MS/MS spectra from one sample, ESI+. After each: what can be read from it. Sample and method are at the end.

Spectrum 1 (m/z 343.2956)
57.071	7	C4H9+
69.070	4	C5H9+
74.097	100	C4H12N+
81.071	7	C6H9+
138.128	6	C9H16N+
139.111	5	C9H15O+
140.107	4	C8H14NO+
156.138	37	C9H18NO+ loss of C10H21NO2
182.118	6	C10H16NO2+ loss of C9H23NO
252.194	10
270.206	29	C15H28NO3+ loss of C4H11N
Which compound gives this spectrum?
Composition C19H39N2O3+; not identified further. Confidence 0.99. Retention time: 223 s.

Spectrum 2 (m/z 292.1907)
69.070	5	C5H9+
70.066	28	C4H8N+
79.055	10	C6H7+
83.050	6	C5H7O+
91.055	21	C7H7+
95.050	21	C6H7O+ loss of C11H19NO2
105.070	20	C8H9+ loss of C9H17NO3
119.085	4	C9H11+ loss of C8H15NO3
121.066	5	C8H9O+ loss of C9H17NO2
131.085	7	C10H11+ loss of C7H15NO3
132.102	4	C6H14NO2+ loss of C11H12O
133.101	24	C10H13+ loss of C7H13NO3
143.086	12	C11H11+ loss of C6H15NO3
161.096	100	C11H13O+ loss of C6H13NO2
164.143	6	C11H18N+ loss of C6H8O3
166.122	6	C10H16NO+ loss of C7H10O2
178.123	9	C11H16NO+ loss of C6H10O2
292.190	4	C17H26NO3+ (precursor)
Identity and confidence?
Likely formula C17H25NO3 ([M+H]+, ion C17H26NO3+). Confidence 0.89. Retention time: 218 s.

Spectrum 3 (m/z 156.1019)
55.019	5	C3H3O+ loss of C5H11NO
57.071	100	C4H9+ loss of C4H5NO2
72.045	11	C3H6NO+ loss of C5H8O
85.065	31	C5H9O+ loss of C3H5NO
86.097	49	C5H12N+ loss of C3H2O2
100.112	4	C6H14N+ loss of C2O2
102.092	9	C5H12NO+ loss of C3H2O
114.092	8	C6H12NO+ loss of C2H2O
156.102	8	C8H14NO2+ (precursor)
What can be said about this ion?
Composition C8H14NO2+; not identified further. Possibly formed in the source. Confidence 1.00. Retention time: 198 s.

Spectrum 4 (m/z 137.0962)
53.039	8	C4H5+ loss of C5H8O
55.055	80	C4H7+ loss of C5H6O
67.055	37	C5H7+ loss of C4H6O
67.903	6
77.073	5
79.055	8	C6H7+ loss of C3H6O
81.070	37	C6H9+ loss of C3H4O
91.055	83	C7H7+ loss of C2H6O
93.070	69	C7H9+ loss of C2H4O
95.049	71	C6H7O+ loss of C3H6
95.086	70	C7H11+ loss of C2H2O
105.034	45
105.045	11
109.065	9	C7H9O+ loss of C2H4
109.101	25	C8H13+ loss of CO
119.086	15	C9H11+ loss of H2O
137.096	100	C9H13O+ (precursor)
What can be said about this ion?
Composition C9H13O+; not identified further. Confidence 1.00. Retention time: 243 s.

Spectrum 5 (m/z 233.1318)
57.071	89	C4H9+ loss of C6H12N2O2S
72.045	10	C3H6NO+ loss of C7H15NOS
78.038	8	C2H8NS+ loss of C8H13NO2
85.065	21	C5H9O+ loss of C5H12N2OS
86.097	26	C5H12N+ loss of C5H9NO2S
102.038	10	C4H8NS+ loss of C6H13NO2
114.037	5	C5H8NS+ loss of C5H13NO2
114.092	10	C6H12NO+ loss of C4H9NOS
131.064	8	C5H11N2S+ loss of C5H10O2
132.048	20	C5H10NOS+ loss of C5H11NO
149.074	38	C5H13N2OS+ loss of C5H8O
156.102	100	C8H14NO2+ loss of C2H7NS
233.132	7	C10H21N2O2S+ (precursor)
Identity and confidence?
Likely formula C10H20N2O2S ([M+H]+, ion C10H21N2O2S+). Class: Carboxylic acids and derivatives. Confidence 0.99. Retention time: 198 s.
Structure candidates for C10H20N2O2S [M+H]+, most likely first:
  CCC(C)C(=O)NCCC(=O)NCCS (in silico): 15%
  other: 85%

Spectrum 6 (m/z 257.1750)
55.055	11	C4H7+
57.071	34	C4H9+
67.055	19	C5H7+ loss of C9H18O4
69.034	12	C4H5O+ loss of C10H20O3
69.070	15	C5H9+ loss of C9H16O4
71.050	14	C4H7O+ loss of C10H18O3
79.055	20	C6H7+ loss of C8H18O4
81.070	85	C6H9+ loss of C8H16O4
83.050	14	C5H7O+ loss of C9H18O3
91.055	17	C7H7+ loss of C7H18O4
93.070	22	C7H9+ loss of C7H16O4
95.086	58	C7H11+ loss of C7H14O4
99.081	30	C6H11O+ loss of C8H14O3
105.070	27	C8H9+ loss of C6H16O4
107.086	14	C8H11+ loss of C6H14O4
111.044	46	C6H7O2+ loss of C8H18O2
119.086	37	C9H11+ loss of C5H14O4
121.101	21	C9H13+ loss of C5H12O4
129.055	68	C6H9O3+ loss of C8H16O
133.101	15	C10H13+ loss of C4H12O4
135.117	19	C10H15+ loss of C4H10O4
161.133	100	C12H17+ loss of C2H8O4
175.148	18	C13H19+ loss of CH6O4
179.143	19	C12H19O+ loss of C2H6O3
183.080	17
197.153	24	C12H21O2+ loss of C2H4O2
203.144	16	C14H19O+ loss of 3 H2O
221.154	20	C14H21O2+ loss of 2 H2O
What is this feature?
Composition C14H25O4+; not identified further. Confidence 1.00. Retention time: 215 s.

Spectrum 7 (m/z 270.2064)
69.071	15	C5H9+
79.055	4	C6H7+ loss of C9H21NO3
81.070	31	C6H9+ loss of C9H19NO3
83.086	6	C6H11+ loss of C9H17NO3
93.070	8	C7H9+ loss of C8H19NO3
95.086	5	C7H11+ loss of C8H17NO3
97.065	6	C6H9O+ loss of C9H19NO2
121.101	13	C9H13+ loss of C6H15NO3
132.102	5	C6H14NO2+ loss of C9H14O
138.128	25	C9H16N+ loss of C6H12O3
139.112	9	C9H15O+ loss of C6H13NO2
140.107	16	C8H14NO+ loss of C7H14O2
156.138	100	C9H18NO+ loss of C6H10O2
182.118	4	C10H16NO2+ loss of C5H12O
252.196	15	C15H26NO2+ loss of H2O
270.206	15	C15H28NO3+ (precursor)
Identity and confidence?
Composition C15H28NO3+; not identified further. Confidence 1.00. Co-elutes with scan 1, which gives this ion as a fragment: possibly formed in the source. Retention time: 223 s.

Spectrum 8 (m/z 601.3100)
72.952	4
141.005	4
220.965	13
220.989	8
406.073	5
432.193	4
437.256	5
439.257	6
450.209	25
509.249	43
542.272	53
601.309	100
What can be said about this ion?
No confident match or formula. Retention time: 232 s.

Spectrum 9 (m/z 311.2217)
55.019	23	C3H3O+
55.055	13	C4H7+
67.055	30	C5H7+
69.070	36	C5H9+
79.055	18	C6H7+
81.070	30	C6H9+
83.050	18	C5H7O+
83.086	17	C6H11+
93.070	24	C7H9+
95.050	32	C6H7O+
95.086	28	C7H11+
97.101	12	C7H13+
99.081	16	C6H11O+
107.086	29	C8H11+
109.101	24	C8H13+
111.044	15	C6H7O2+
111.080	16	C7H11O+
117.070	13	C9H9+ loss of C9H22O4
119.086	18	C9H11+ loss of C9H20O4
121.101	20	C9H13+ loss of C9H18O4
125.096	100	C8H13O+ loss of C10H18O3
133.101	18	C10H13+ loss of C8H18O4
135.117	14	C10H15+ loss of C8H16O4
152.071	32
220.755	34
237.149	33	C14H21O3+ loss of C4H10O
275.200	55	C18H27O2+ loss of 2 H2O
293.210	28
Best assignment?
Composition C18H31O4+; not identified further. Class: Fatty Acyls. Confidence 1.00. Retention time: 218 s.

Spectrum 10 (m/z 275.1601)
57.071	47	C4H9+
59.050	57	C3H7O+
74.024	26	C2H4NO2+
82.066	6	C5H8N+ loss of C7H15NO5
84.081	6	C5H10N+ loss of C7H13NO5
100.076	11	C5H10NO+ loss of C7H13NO4
102.092	100	C5H12NO+ loss of C7H11NO4
118.087	5	C5H12NO2+ loss of C7H11NO3
130.086	8	C6H12NO2+ loss of C6H11NO3
146.081	18	C6H12NO3+ loss of C6H11NO2
148.097	26	C6H14NO3+ loss of C6H9NO2
Annotation?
Composition C12H23N2O5+; not identified further. Class: Carboxylic acids and derivatives. Confidence 1.00. Retention time: 233 s.

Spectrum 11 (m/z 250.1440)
57.071	48	C4H9+ loss of C10H11NO3
85.065	4	C5H9O+ loss of C9H11NO2
120.081	100	C8H10N+ loss of C6H10O3
166.086	41	C9H12NO2+ loss of C5H8O
Best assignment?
Composition C14H20NO3+; not identified further. Class: Carboxylic acids and derivatives. Confidence 1.00. Retention time: 214 s.

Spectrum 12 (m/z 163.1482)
55.055	7	C4H7+ loss of C8H12
67.055	4	C5H7+ loss of C7H12
69.071	23	C5H9+ loss of C7H10
79.055	15	C6H7+ loss of C6H12
80.946	12
81.070	38	C6H9+ loss of C6H10
83.086	11	C6H11+ loss of C6H8
91.055	5	C7H7+ loss of C5H12
93.070	41	C7H9+ loss of C5H10
95.086	33	C7H11+ loss of C5H8
107.086	100	C8H11+ loss of C4H8
116.966	26
117.070	8
121.101	35	C9H13+ loss of C3H6
135.081	4
135.117	14	C10H15+ loss of C2H4
139.982	49
145.065	8
163.148	93	C12H19+ (precursor)
Which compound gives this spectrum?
Composition C12H19+; not identified further. Confidence 1.00. Retention time: 218 s.

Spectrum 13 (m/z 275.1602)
57.071	43	C4H9+
59.050	22	C3H7O+
74.024	14	C2H4NO2+
82.066	8	C5H8N+ loss of C7H15NO5
84.081	11	C5H10N+ loss of C7H13NO5
100.076	10	C5H10NO+ loss of C7H13NO4
102.092	81	C5H12NO+ loss of C7H11NO4
118.086	100	C5H12NO2+ loss of C7H11NO3
130.086	5	C6H12NO2+ loss of C6H11NO3
146.081	8	C6H12NO3+ loss of C6H11NO2
148.097	15	C6H14NO3+ loss of C6H9NO2
Identity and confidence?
Composition C12H23N2O5+; not identified further. Class: Carboxylic acids and derivatives. Confidence 1.00. Retention time: 212 s.

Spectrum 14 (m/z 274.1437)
70.066	8	C4H8N+
110.060	4	C6H8NO+ loss of C10H12O2
148.076	5	C9H10NO+ loss of C7H10O2
152.804	5
167.085	11	C13H11+ loss of C3H9NO3
174.092	9	C11H12NO+ loss of C5H8O2
184.113	10	C13H14N+ loss of C3H6O3
186.091	7	C12H12NO+ loss of C4H8O2
198.127	5
200.107	5	C13H14NO+ loss of C3H6O2
210.128	13	C15H16N+ loss of CH2O2 + H2O
212.107	100	C14H14NO+ loss of C2H6O2
226.123	23	C15H16NO+ loss of CH4O2
228.102	5	C14H14NO2+ loss of C2H6O
228.139	11	C15H18NO+ loss of CH2O2
238.122	32	C16H16NO+ loss of 2 H2O
246.149	16	C15H20NO2+ loss of CO
256.133	30
274.143	78	C16H20NO3+ (precursor)
What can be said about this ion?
Composition C16H20NO3+; not identified further. Confidence 0.99. Retention time: 197 s.

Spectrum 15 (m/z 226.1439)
57.071	27	C4H9+ loss of C8H11NO3
67.055	7	C5H7+ loss of C7H13NO3
85.065	31	C5H9O+ loss of C7H11NO2
86.097	100	C5H12N+ loss of C7H8O3
94.065	5	C6H8N+ loss of C6H12O3
95.050	6	C6H7O+ loss of C6H13NO2
Annotation?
Composition C12H20NO3+; not identified further. Class: Carboxylic acids and derivatives. Confidence 0.98. Retention time: 229 s.
Structure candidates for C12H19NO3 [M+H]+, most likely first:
  2-[[(2E,4E)-hexa-2,4-dienoyl]amino]-4-methylpentanoic acid, CC=CC=CC(=O)NC(CC(C)C)C(=O)O: 12%
  other: 88%

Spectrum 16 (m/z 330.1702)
74.097	17	C4H12N+
79.055	5	C6H7+
91.055	8	C7H7+
93.070	19	C7H9+
94.065	12	C6H8N+
95.049	8	C6H7O+
95.086	5	C7H11+
108.081	14	C7H10N+
109.089	8
119.085	11	C9H11+
121.065	53	C8H9O+
121.101	4	C9H13+
136.112	37	C9H14N+ loss of C10H10O4
147.081	7	C10H11O+ loss of C9H13NO3
149.060	12	C9H9O2+ loss of C10H15NO2
162.092	7	C10H12NO+ loss of C9H12O3
164.107	20	C10H14NO+ loss of C9H10O3
182.118	100	C10H16NO2+ loss of C9H8O2
186.092	5	C12H12NO+ loss of C7H12O3
199.148	8	C15H19+ loss of C4H5NO4
284.165	4	C18H22NO2+ loss of CH2O2
312.108	4
330.169	12	C19H24NO4+ (precursor)
What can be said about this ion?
Composition C19H24NO4+; not identified further. Confidence 1.00. Retention time: 210 s.

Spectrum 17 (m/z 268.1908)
67.055	5	C5H7+
69.070	16	C5H9+ loss of C10H17NO3
70.066	100	C4H8N+ loss of C11H18O3
71.050	6	C4H7O+ loss of C11H19NO2
79.055	78	C6H7+ loss of C9H19NO3
91.055	6	C7H7+ loss of C8H19NO3
93.070	6	C7H9+ loss of C8H17NO3
95.050	10	C6H7O+ loss of C9H19NO2
95.086	16	C7H11+ loss of C8H15NO3
119.086	27	C9H11+ loss of C6H15NO3
136.112	5	C9H14N+ loss of C6H12O3
137.096	33	C9H13O+ loss of C6H13NO2
138.092	6	C8H12NO+ loss of C7H14O2
154.123	35	C9H16NO+ loss of C6H10O2
184.134	4	C10H18NO2+ loss of C5H8O
226.180	4
Annotation?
Composition C15H26NO3+; not identified further. Confidence 1.00. Retention time: 209 s.

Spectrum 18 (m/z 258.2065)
57.034	54	C3H5O+
69.070	16	C5H9+ loss of C9H19NO3
98.060	6	C5H8NO+ loss of C9H20O2
109.102	7	C8H13+ loss of C6H15NO3
119.086	7	C9H11+ loss of C5H17NO3
127.112	72	C8H15O+ loss of C6H13NO2
136.112	11	C9H14N+ loss of C5H14O3
144.138	100	C8H18NO+ loss of C6H10O2
170.118	7	C9H16NO2+ loss of C5H12O
230.083	4
240.196	21	C14H26NO2+ loss of H2O
258.206	15	C14H28NO3+ (precursor)
Which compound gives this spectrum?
Likely formula C14H27NO3 ([M+H]+, ion C14H28NO3+). Confidence 0.97. Retention time: 213 s.

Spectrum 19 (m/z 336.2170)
67.055	8	C5H7+
69.070	9	C5H9+
70.066	100	C4H8N+
84.081	30	C5H10N+
91.055	6	C7H7+
93.070	6	C7H9+
95.049	4	C6H7O+
105.070	18	C8H9+
107.086	5	C8H11+
117.070	6	C9H9+
119.086	35	C9H11+
121.065	21	C8H9O+
131.086	6	C10H11+
133.101	11	C10H13+
143.086	5	C11H11+ loss of C8H19NO4
145.065	6	C10H9O+ loss of C9H21NO3
145.101	28	C11H13+ loss of C8H17NO4
159.081	18	C11H11O+ loss of C8H19NO3
159.117	38	C12H15+ loss of C7H15NO4
161.132	76	C12H17+ loss of C7H13NO4
169.101	6	C13H13+ loss of C6H17NO4
184.134	5	C10H18NO2+ loss of C9H12O2
186.128	6	C13H16N+ loss of C6H14O4
187.112	48	C13H15O+ loss of C6H15NO3
204.138	33	C13H18NO+ loss of C6H12O3
205.123	18	C13H17O2+ loss of C6H13NO2
318.207	4	C19H28NO3+ loss of H2O
Which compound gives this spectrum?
Likely formula C19H29NO4 ([M+H]+, ion C19H30NO4+). Confidence 0.81. Retention time: 224 s.

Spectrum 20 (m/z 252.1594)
67.055	4	C5H7+ loss of C9H15NO3
69.070	6	C5H9+ loss of C9H13NO3
70.066	10	C4H8N+ loss of C10H14O3
71.050	6	C4H7O+ loss of C10H15NO2
71.073	8
83.050	4	C5H7O+ loss of C9H15NO2
91.054	5	C7H7+ loss of C7H15NO3
93.070	17	C7H9+ loss of C7H13NO3
94.066	4	C6H8N+ loss of C8H14O3
107.073	6
108.081	83	C7H10N+ loss of C7H12O3
109.065	4	C7H9O+ loss of C7H13NO2
112.076	11	C6H10NO+ loss of C8H12O2
119.086	15	C9H11+ loss of C5H11NO3
121.065	27	C8H9O+ loss of C6H13NO2
135.080	6	C9H11O+ loss of C5H11NO2
136.112	38	C9H14N+ loss of C5H8O3
138.092	6	C8H12NO+ loss of C6H10O2
147.116	5	C11H15+ loss of C3H7NO3
164.107	6	C10H14NO+ loss of C4H8O2
165.091	4	C10H13O2+ loss of C4H9NO
181.109	19	C10H15NO2+•
182.118	5	C10H16NO2+ loss of C4H6O
206.152	4
219.145	20
224.108	4
234.150	6	C14H20NO2+ loss of H2O
252.159	100	C14H22NO3+ (precursor)
What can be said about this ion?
Composition C14H22NO3+; not identified further. Confidence 0.99. Retention time: 201 s.

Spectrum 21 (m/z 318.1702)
67.055	5	C5H7+
70.066	5	C4H8N+
81.070	10	C6H9+
93.070	6	C7H9+
95.050	100	C6H7O+
105.070	18	C8H9+
109.065	16	C7H9O+
119.086	8	C9H11+ loss of C9H13NO4
120.066	5	C4H10NO3+ loss of C14H14O
121.065	5	C8H9O+ loss of C10H15NO3
136.112	7	C9H14N+ loss of C9H10O4
137.060	25	C8H9O2+ loss of C10H15NO2
164.107	5	C10H14NO+ loss of C8H10O3
169.102	5	C13H13+ loss of C5H11NO4
182.117	33	C10H16NO2+ loss of C8H8O2
187.111	9	C13H15O+ loss of C5H9NO3
204.104	4
309.662	4
318.170	4	C18H24NO4+ (precursor)
What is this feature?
Composition C18H24NO4+; not identified further. Confidence 1.00. Retention time: 215 s.

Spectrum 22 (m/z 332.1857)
84.045	7	C4H6NO+
91.055	7	C7H7+
94.065	9	C6H8N+
95.086	6	C7H11+
105.070	36	C8H9+
108.081	7	C7H10N+
109.065	5	C7H9O+
119.085	16	C9H11+
123.081	13	C8H11O+
136.112	31	C9H14N+ loss of C10H12O4
147.080	8
151.075	8	C9H11O2+ loss of C10H15NO2
164.107	31	C10H14NO+ loss of C9H12O3
165.091	6	C10H13O2+ loss of C9H13NO2
182.118	100	C10H16NO2+ loss of C9H10O2
217.884	5
217.909	25
303.339	5
332.185	11	C19H26NO4+ (precursor)
What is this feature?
Composition C19H26NO4+; not identified further. Confidence 1.00. Retention time: 232 s.

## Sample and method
Listed for the study as a whole: Botrytis cinerea, Bacillus subtilis
MS platform: Q Exactive HF
Sample: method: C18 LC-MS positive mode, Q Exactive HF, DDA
Study: Botrytis-Bacillus - Interaction
Tags: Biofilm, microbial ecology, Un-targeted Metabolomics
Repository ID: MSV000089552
